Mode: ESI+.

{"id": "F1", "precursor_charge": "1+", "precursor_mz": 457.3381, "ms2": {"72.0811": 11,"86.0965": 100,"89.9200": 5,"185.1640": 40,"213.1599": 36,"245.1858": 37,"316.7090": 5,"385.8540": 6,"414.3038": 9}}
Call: Ion C23H45N4O5+, likely [M+H]+ of C23H44N4O5; structure open. (p = 0.96). Elutes at 3.5 min.
Assigned peaks: 245.1858 C12H25N2O3+ | 213.1599 C11H21N2O2+ | 185.1640 C10H21N2O+ | 86.0965 C5H12N+ | 72.0811 C4H10N+

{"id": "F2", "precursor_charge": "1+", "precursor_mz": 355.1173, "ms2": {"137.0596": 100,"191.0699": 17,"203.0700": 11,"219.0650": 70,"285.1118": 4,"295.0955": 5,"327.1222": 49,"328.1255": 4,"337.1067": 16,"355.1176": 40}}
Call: The ion is C20H19O6+. (p = 0.99). Elutes at 3.5 min.
Assigned peaks: 355.1176 C20H19O6+ precursor | 337.1067 C20H17O5+ (H2O lost) | 327.1222 C19H19O5+ (CO lost) | 295.0955 C18H15O4+ (C2H4O2 lost) | 285.1118 C17H17O4+ (C3H2O2 lost) | 219.0650 C12H11O4+ | 203.0700 C12H11O3+ | 191.0699 C11H11O3+ | 137.0596 C8H9O2+

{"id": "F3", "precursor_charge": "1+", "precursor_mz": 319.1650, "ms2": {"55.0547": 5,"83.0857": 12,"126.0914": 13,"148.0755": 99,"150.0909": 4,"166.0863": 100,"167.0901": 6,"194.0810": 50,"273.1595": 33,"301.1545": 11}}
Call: Ion C17H23N2O4+, likely [M+H]+ of C17H22N2O4; structure open. (p = 0.94). Elutes at 3.5 min.
Assigned peaks: 301.1545 C17H21N2O3+ (H2O lost) | 273.1595 C16H21N2O2+ (CH2O2 lost) | 194.0810 C10H12NO3+ | 166.0863 C9H12NO2+ | 150.0909 C9H12NO+ | 148.0755 C9H10NO+ | 126.0914 C7H12NO+ | 83.0857 C6H11+ | 55.0547 C4H7+

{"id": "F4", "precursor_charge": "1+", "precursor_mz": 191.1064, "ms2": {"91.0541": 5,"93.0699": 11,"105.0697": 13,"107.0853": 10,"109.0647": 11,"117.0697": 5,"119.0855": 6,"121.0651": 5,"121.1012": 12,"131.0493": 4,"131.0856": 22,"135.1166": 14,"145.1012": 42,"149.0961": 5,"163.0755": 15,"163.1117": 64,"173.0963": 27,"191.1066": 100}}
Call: The ion is C12H15O2+. (p = 1.00). Elutes at 3.5 min.
Assigned peaks: 191.1066 C12H15O2+ precursor | 173.0963 C12H13O+ (H2O lost) | 163.1117 C11H15O+ (CO lost) | 163.0755 C10H11O2+ (C2H4 lost) | 149.0961 C10H13O+ (C2H2O lost) | 145.1012 C11H13+ (CH2O2 lost) | 135.1166 C10H15+ (C2O2 lost) | 131.0856 C10H11+ (C2H4O2 lost) | 131.0493 C9H7O+ (C3H8O lost) | 121.1012 C9H13+ (C3H2O2 lost) | 121.0651 C8H9O+ (C4H6O lost) | 119.0855 C9H11+ (C3H4O2 lost) | 117.0697 C9H9+ (C3H6O2 lost) | 109.0647 C7H9O+ (C5H6O lost) | 107.0853 C8H11+ (C4H4O2 lost) | 105.0697 C8H9+ (C4H6O2 lost) | 93.0699 C7H9+ (C5H6O2 lost) | 91.0541 C7H7+

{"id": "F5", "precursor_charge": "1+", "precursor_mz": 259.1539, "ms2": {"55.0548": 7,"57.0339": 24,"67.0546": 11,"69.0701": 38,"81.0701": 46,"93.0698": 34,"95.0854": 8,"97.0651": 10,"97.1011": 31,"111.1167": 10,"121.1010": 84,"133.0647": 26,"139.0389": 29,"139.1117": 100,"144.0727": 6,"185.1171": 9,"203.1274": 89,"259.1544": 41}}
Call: Tentative composition C13H23O5+. (p = 0.88). Elutes at 3.5 min.
Structure candidates for C13H22O5 [M+H]+, most likely first: 10-(oxiran-2-ylmethoxy)-10-oxodecanoic acid, O=C(O)CCCCCCCCC(=O)OCC1CO1: 22% | something else: 78%
Assigned peaks: 259.1544 C13H23O5+ precursor | 203.1274 C10H19O4+ (C3H4O lost) | 185.1171 C10H17O3+ (C3H6O2 lost) | 139.1117 C9H15O+ | 139.0389 C7H7O3+ | 133.0647 C9H9O+ | 121.1010 C9H13+ | 111.1167 C8H15+ | 97.1011 C7H13+ | 97.0651 C6H9O+ | 95.0854 C7H11+ | 93.0698 C7H9+ | 81.0701 C6H9+ | 69.0701 C5H9+ | 67.0546 C5H7+ | 57.0339 C3H5O+ | 55.0548 C4H7+

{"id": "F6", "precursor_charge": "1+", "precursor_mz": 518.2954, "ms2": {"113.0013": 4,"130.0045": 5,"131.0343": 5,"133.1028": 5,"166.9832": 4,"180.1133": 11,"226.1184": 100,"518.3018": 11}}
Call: No confident match or formula. Elutes at 3.6 min.

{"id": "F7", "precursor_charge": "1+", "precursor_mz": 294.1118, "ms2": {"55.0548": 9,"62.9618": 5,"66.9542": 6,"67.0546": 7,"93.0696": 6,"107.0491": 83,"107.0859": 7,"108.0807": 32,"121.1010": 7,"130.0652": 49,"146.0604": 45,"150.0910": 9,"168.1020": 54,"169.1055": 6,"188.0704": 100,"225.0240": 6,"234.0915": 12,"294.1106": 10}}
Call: The ion is C18H16NO3+. (p = 0.94). Elutes at 3.6 min.
Assigned peaks: 294.1106 C18H16NO3+ precursor | 234.0915 C16H12NO+ (C2H4O2 lost) | 188.0704 C11H10NO2+ | 146.0604 C9H8NO+ | 130.0652 C9H8N+ | 108.0807 C7H10N+ | 107.0859 C8H11+ | 107.0491 C7H7O+ | 93.0696 C7H9+ | 67.0546 C5H7+ | 55.0548 C4H7+

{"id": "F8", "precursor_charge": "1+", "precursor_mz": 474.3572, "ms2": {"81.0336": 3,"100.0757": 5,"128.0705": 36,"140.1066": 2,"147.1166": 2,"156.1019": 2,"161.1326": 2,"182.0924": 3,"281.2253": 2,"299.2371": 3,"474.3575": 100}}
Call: The ion is C29H48NO4+. Class: Steroids and steroid derivatives. (p = 0.93). Elutes at 3.6 min.
Assigned peaks: 474.3575 C29H48NO4+ precursor | 299.2371 C21H31O+ | 161.1326 C12H17+ | 156.1019 C8H14NO2+ | 147.1166 C11H15+ | 140.1066 C8H14NO+ | 128.0705 C6H10NO2+ | 100.0757 C5H10NO+ | 81.0336 C5H5O+

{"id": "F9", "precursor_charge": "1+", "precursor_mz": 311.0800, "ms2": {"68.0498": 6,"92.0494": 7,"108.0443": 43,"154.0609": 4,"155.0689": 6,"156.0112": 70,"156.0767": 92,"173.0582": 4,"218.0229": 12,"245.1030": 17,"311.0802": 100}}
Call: Sulfadimethoxine, C12H14N4O4S, [M+H]+, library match (level 2). SMILES COc1cc(NS(=O)(=O)c2ccc(N)cc2)nc(OC)n1 Alternative with the same formula: Sulfadoxine (COc1ncnc(NS(=O)(=O)c2ccc(N)cc2)c1OC). Compound class: Benzenoids / Benzene and substituted derivatives. Elutes at 3.6 min.
Assigned peaks: 311.0802 C12H15N4O4S+ precursor | 245.1030 C12H13N4O2+ (H2O2S lost) | 218.0229 C6H8N3O4S+ (C6H7N lost) | 156.0767 C6H10N3O2+ | 156.0112 C6H6NO2S+ | 154.0609 C6H8N3O2+ | 108.0443 C6H6NO+ | 92.0494 C6H6N+

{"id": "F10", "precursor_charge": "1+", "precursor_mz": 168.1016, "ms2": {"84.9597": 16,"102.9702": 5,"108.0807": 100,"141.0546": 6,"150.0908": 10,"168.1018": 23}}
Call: The ion is C9H14NO2+. (p = 1.00) Co-elutes with F7, which gives this ion as a fragment: possibly formed in the source. Elutes at 3.7 min.
Assigned peaks: 168.1018 C9H14NO2+ precursor | 150.0908 C9H12NO+ (H2O lost) | 108.0807 C7H10N+ (C2H4O2 lost)

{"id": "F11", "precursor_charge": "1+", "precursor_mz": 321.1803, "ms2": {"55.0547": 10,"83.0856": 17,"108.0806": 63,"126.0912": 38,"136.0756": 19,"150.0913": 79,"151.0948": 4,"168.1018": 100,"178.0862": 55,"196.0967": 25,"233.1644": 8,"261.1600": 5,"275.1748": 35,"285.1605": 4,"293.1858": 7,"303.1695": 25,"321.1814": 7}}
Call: Ion C17H25N2O4+, likely [M+H]+ of C17H24N2O4; structure open. (p = 0.92). Elutes at 3.7 min.
Assigned peaks: 321.1814 C17H25N2O4+ precursor | 303.1695 C17H23N2O3+ (H2O lost) | 293.1858 C16H25N2O3+ (CO lost) | 285.1605 C17H21N2O2+ (2 H2O lost) | 275.1748 C16H23N2O2+ (CH2O2 lost) | 261.1600 C15H21N2O2+ (C2H4O2 lost) | 233.1644 C14H21N2O+ (C3H4O3 lost) | 196.0967 C10H14NO3+ | 178.0862 C10H12NO2+ | 168.1018 C9H14NO2+ | 150.0913 C9H12NO+ | 136.0756 C8H10NO+ | 126.0912 C7H12NO+ | 108.0806 C7H10N+ | 83.0856 C6H11+ | 55.0547 C4H7+

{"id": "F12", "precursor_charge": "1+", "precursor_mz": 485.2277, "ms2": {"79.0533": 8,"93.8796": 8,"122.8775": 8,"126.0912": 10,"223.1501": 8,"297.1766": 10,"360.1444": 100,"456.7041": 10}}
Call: Unassigned. Elutes at 3.7 min.

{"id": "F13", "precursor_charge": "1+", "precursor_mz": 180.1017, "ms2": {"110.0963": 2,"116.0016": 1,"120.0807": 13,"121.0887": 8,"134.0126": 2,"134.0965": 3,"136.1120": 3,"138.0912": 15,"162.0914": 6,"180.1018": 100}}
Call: The ion is C10H14NO2+. (p = 0.99). Elutes at 3.7 min.
Assigned peaks: 180.1018 C10H14NO2+ precursor | 162.0914 C10H12NO+ (H2O lost) | 138.0912 C8H12NO+ (C2H2O lost) | 136.1120 C9H14N+ (CO2 lost) | 134.0965 C9H12N+ (CH2O2 lost) | 121.0887 C8H11N+• | 120.0807 C8H10N+ (C2H4O2 lost) | 110.0963 C7H12N+ (C3H2O2 lost)

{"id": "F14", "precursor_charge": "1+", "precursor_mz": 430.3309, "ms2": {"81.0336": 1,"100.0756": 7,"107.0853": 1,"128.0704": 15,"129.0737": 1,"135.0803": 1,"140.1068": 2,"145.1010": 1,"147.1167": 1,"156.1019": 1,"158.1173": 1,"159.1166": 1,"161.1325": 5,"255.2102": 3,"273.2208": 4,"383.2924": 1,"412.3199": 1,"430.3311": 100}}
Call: The ion is C27H44NO3+. Class: Steroids and steroid derivatives. (p = 1.00). Elutes at 3.7 min.
Assigned peaks: 430.3311 C27H44NO3+ precursor | 412.3199 C27H42NO2+ (H2O lost) | 273.2208 C19H29O+ | 255.2102 C19H27+ | 161.1325 C12H17+ | 159.1166 C12H15+ | 158.1173 C8H16NO2+ | 156.1019 C8H14NO2+ | 147.1167 C11H15+ | 145.1010 C11H13+ | 140.1068 C8H14NO+ | 135.0803 C9H11O+ | 128.0704 C6H10NO2+ | 107.0853 C8H11+ | 100.0756 C5H10NO+ | 81.0336 C5H5O+

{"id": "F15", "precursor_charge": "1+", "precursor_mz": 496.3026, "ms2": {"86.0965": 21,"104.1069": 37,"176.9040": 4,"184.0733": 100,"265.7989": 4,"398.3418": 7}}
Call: [M+H]+ of PC 15:0, C23H46NO8P. (p = 0.92). Elutes at 3.8 min.
Assigned peaks: 184.0733 C5H15NO4P+ | 104.1069 C5H14NO+ | 86.0965 C5H12N+

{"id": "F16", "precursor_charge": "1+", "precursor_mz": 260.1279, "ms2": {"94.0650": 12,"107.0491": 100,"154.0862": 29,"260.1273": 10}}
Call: Ion C15H18NO3+, likely [M+H]+ of C15H17NO3; structure open. (p = 0.92). Elutes at 3.8 min.
Structure candidates for C15H17NO3 [M+H]+, most likely first: Cc1ccc(CCC(=O)O)n1Cc1ccc(O)cc1 (in silico): 7% | Oc1ccc(CCNCc2ccccc2O)cc1O: 6% | something else: 87%
Assigned peaks: 260.1273 C15H18NO3+ precursor | 154.0862 C8H12NO2+ | 107.0491 C7H7O+ | 94.0650 C6H8N+

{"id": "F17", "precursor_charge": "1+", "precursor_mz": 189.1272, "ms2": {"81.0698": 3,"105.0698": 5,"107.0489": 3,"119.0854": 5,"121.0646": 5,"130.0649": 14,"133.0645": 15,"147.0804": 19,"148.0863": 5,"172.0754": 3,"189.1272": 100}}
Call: The ion is C13H17O+. (p = 0.98). Elutes at 3.8 min.
Assigned peaks: 189.1272 C13H17O+ precursor | 147.0804 C10H11O+ (C3H6 lost) | 133.0645 C9H9O+ (C4H8 lost) | 121.0646 C8H9O+ (C5H8 lost) | 119.0854 C9H11+ (C4H6O lost) | 107.0489 C7H7O+ (C6H10 lost) | 105.0698 C8H9+ (C5H8O lost) | 81.0698 C6H9+

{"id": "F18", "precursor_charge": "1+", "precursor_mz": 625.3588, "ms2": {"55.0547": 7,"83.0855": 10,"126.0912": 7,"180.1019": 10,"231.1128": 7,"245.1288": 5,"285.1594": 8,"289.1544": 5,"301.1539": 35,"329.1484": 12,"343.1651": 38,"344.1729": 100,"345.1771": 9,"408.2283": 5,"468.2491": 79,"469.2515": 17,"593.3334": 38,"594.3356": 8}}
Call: Ion C34H49N4O7+, likely [M+H]+ of C34H48N4O7; structure open. Class: Tetrapyrroles and derivatives. (p = 0.98). Elutes at 3.8 min.
Assigned peaks: 593.3334 C33H45N4O6+ (CH4O lost) | 468.2491 C26H34N3O5+ | 408.2283 C24H30N3O3+ | 344.1729 C19H24N2O4+• | 343.1651 C19H23N2O4+ | 329.1484 C18H21N2O4+ | 301.1539 C17H21N2O3+ | 289.1544 C16H21N2O3+ | 285.1594 C17H21N2O2+ | 245.1288 C14H17N2O2+ | 231.1128 C13H15N2O2+ | 180.1019 C10H14NO2+ | 126.0912 C7H12NO+ | 83.0855 C6H11+ | 55.0547 C4H7+

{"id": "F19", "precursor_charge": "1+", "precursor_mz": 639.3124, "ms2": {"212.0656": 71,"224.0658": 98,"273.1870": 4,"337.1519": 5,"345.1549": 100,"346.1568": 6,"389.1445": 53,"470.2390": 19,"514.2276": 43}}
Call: No confident match or formula. Elutes at 3.9 min.

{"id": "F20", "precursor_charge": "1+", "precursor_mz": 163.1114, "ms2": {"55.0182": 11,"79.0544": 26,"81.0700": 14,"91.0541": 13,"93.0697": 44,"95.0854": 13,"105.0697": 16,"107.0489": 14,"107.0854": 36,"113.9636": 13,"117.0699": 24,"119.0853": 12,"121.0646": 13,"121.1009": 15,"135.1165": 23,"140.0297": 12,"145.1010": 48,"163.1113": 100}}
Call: The ion is C11H15O+. May be an in-source fragment. (p = 1.00). Elutes at 3.9 min.
Assigned peaks: 163.1113 C11H15O+ precursor | 145.1010 C11H13+ (H2O lost) | 135.1165 C10H15+ (CO lost) | 121.1009 C9H13+ (C2H2O lost) | 121.0646 C8H9O+ (C3H6 lost) | 119.0853 C9H11+ (C2H4O lost) | 117.0699 C9H9+ (C2H6O lost) | 107.0854 C8H11+ (C3H4O lost) | 107.0489 C7H7O+ (C4H8 lost) | 105.0697 C8H9+ (C3H6O lost) | 95.0854 C7H11+ (C4H4O lost) | 93.0697 C7H9+ (C4H6O lost) | 91.0541 C7H7+ (C4H8O lost) | 81.0700 C6H9+ (C5H6O lost) | 79.0544 C6H7+ (C5H8O lost) | 55.0182 C3H3O+

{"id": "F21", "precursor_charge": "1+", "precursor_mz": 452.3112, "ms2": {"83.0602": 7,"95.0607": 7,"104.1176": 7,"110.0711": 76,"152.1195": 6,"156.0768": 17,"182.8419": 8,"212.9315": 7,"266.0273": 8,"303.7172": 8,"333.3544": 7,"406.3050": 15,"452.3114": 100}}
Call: Ion C24H42N3O5+, likely [M+H]+ of C24H41N3O5; structure open. Class: Carboxylic acids and derivatives. (p = 0.95). Elutes at 4.0 min.
Structure candidates for C24H41N3O5 [M+H]+, most likely first: O=C(O)CCCCCCCCCCCCCCCCC(=O)NC(Cc1cnc[nH]1)C(=O)O (in silico): 13% | O=C(CCCCCCCC1OC1CCCCCCCCO)NC(Cc1cnc[nH]1)C(=O)O (in silico): 6% | something else: 81%
Assigned peaks: 452.3114 C24H42N3O5+ precursor | 406.3050 C23H40N3O3+ (CH2O2 lost) | 156.0768 C6H10N3O2+ | 110.0711 C5H8N3+ | 104.1176 C4H14N3+ | 95.0607 C5H7N2+ | 83.0602 C4H7N2+

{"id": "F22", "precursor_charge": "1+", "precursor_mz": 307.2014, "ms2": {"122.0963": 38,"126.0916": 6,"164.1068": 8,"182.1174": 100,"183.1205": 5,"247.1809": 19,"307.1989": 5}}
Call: Tentative composition C17H27N2O3+. (p = 0.51). Elutes at 4.1 min.
Assigned peaks: 307.1989 C17H27N2O3+ precursor | 247.1809 C15H23N2O+ (C2H4O2 lost) | 182.1174 C10H16NO2+ | 164.1068 C10H14NO+ | 126.0916 C7H12NO+ | 122.0963 C8H12N+

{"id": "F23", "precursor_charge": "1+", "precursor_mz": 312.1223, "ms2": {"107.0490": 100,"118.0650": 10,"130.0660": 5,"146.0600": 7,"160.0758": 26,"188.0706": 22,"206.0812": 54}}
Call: The ion is C18H18NO4+. Class: Indoles and derivatives. (p = 1.00). Elutes at 4.1 min.
Assigned peaks: 206.0812 C11H12NO3+ | 188.0706 C11H10NO2+ | 160.0758 C10H10NO+ | 146.0600 C9H8NO+ | 130.0660 C9H8N+ | 118.0650 C8H8N+ | 107.0490 C7H7O+

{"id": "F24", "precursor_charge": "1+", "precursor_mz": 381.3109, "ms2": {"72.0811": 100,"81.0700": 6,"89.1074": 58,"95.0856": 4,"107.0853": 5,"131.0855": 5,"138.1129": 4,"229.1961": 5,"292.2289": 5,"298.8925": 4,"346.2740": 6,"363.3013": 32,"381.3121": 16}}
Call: Ion C22H41N2O3+, likely [M+H]+ of C22H40N2O3; structure open. (p = 0.80). Elutes at 4.1 min.
Structure candidates for C22H40N2O3 [M+H]+, most likely first: CCCCCC(O)C=CC1CCC(=O)C1CCCCC(=O)NCCCCN (in silico): 11% | something else: 89%
Assigned peaks: 381.3121 C22H41N2O3+ precursor | 363.3013 C22H39N2O2+ (H2O lost) | 346.2740 C22H36NO2+ (H2O + NH3 lost) | 131.0855 C10H11+ | 107.0853 C8H11+ | 95.0856 C7H11+ | 89.1074 C4H13N2+ | 81.0700 C6H9+ | 72.0811 C4H10N+

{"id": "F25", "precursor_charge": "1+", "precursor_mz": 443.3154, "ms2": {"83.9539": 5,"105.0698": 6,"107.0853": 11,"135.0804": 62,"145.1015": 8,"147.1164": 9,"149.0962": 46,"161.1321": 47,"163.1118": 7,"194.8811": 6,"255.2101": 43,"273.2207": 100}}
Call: The ion is C28H43O4+. (p = 0.92). Elutes at 4.1 min.
Assigned peaks: 273.2207 C19H29O+ | 255.2101 C19H27+ | 163.1118 C11H15O+ | 161.1321 C12H17+ | 149.0962 C10H13O+ | 147.1164 C11H15+ | 145.1015 C11H13+ | 135.0804 C9H11O+ | 107.0853 C8H11+ | 105.0698 C8H9+

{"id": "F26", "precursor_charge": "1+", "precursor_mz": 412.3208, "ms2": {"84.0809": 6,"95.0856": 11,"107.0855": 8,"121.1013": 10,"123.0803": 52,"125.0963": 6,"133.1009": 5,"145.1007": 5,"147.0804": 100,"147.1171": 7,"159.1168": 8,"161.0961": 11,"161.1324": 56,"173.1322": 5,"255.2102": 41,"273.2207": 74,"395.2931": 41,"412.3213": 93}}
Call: Tentative composition C27H42NO2+. Class: Steroids and steroid derivatives. (p = 0.90). Elutes at 4.1 min.
Assigned peaks: 412.3213 C27H42NO2+ precursor | 395.2931 C27H39O2+ (NH3 lost) | 273.2207 C19H29O+ | 255.2102 C19H27+ | 173.1322 C13H17+ | 161.1324 C12H17+ | 161.0961 C11H13O+ | 159.1168 C12H15+ | 147.1171 C11H15+ | 147.0804 C10H11O+ | 145.1007 C11H13+ | 133.1009 C10H13+ | 125.0963 C8H13O+ | 123.0803 C8H11O+ | 121.1013 C9H13+ | 107.0855 C8H11+ | 95.0856 C7H11+ | 84.0809 C5H10N+

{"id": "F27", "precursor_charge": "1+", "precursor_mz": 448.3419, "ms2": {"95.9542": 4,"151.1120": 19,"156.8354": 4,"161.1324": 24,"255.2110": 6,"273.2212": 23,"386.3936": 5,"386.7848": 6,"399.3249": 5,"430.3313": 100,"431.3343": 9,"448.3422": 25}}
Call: The ion is C27H46NO4+. Class: Steroids and steroid derivatives. (p = 1.00). Elutes at 4.1 min.
Assigned peaks: 448.3422 C27H46NO4+ precursor | 430.3313 C27H44NO3+ (H2O lost) | 273.2212 C19H29O+ | 255.2110 C19H27+ | 161.1324 C12H17+ | 151.1120 C10H15O+

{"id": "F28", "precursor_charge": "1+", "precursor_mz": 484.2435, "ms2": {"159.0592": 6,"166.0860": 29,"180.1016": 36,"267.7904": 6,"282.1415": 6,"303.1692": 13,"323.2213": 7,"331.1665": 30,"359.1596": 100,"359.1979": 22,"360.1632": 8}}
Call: Ion C26H34N3O6+, likely [M+H]+ of C26H33N3O6; structure open. Class: Tetrapyrroles and derivatives. (p = 0.90). Elutes at 4.2 min.
Assigned peaks: 359.1979 C23H25N3O+• | 359.1596 C19H23N2O5+ | 180.1016 C10H14NO2+ | 166.0860 C9H12NO2+

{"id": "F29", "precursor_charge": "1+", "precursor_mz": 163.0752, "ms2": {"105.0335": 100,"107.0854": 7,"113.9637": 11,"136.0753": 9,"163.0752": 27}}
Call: The ion is C10H11O2+. (p = 0.94). Elutes at 4.2 min.
Structure candidates, most likely first: 3-hydroxypropyl benzoate, O=C(OCCCO)c1ccccc1 as [M+H-H2O]+: 5% | Benzoylacetone, CC(=O)CC(=O)c1ccccc1 as [M+H]+: 5% | Allyl benzoate, C=CCOC(=O)c1ccccc1 as [M+H]+: 4% | something else: 86%
Assigned peaks: 163.0752 C10H11O2+ precursor | 107.0854 C8H11+ (C2O2 lost) | 105.0335 C7H5O+ (C3H6O lost)

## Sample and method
Organism or sample type: Homo sapiens
MS platform: Q Exactive
Treatment: sleep restriction/sleep loss
Time: visit 1
Method: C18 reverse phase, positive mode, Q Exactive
Extract: ethanol-water (9:1)
Material: stool
Project: ONR Primary - Stool
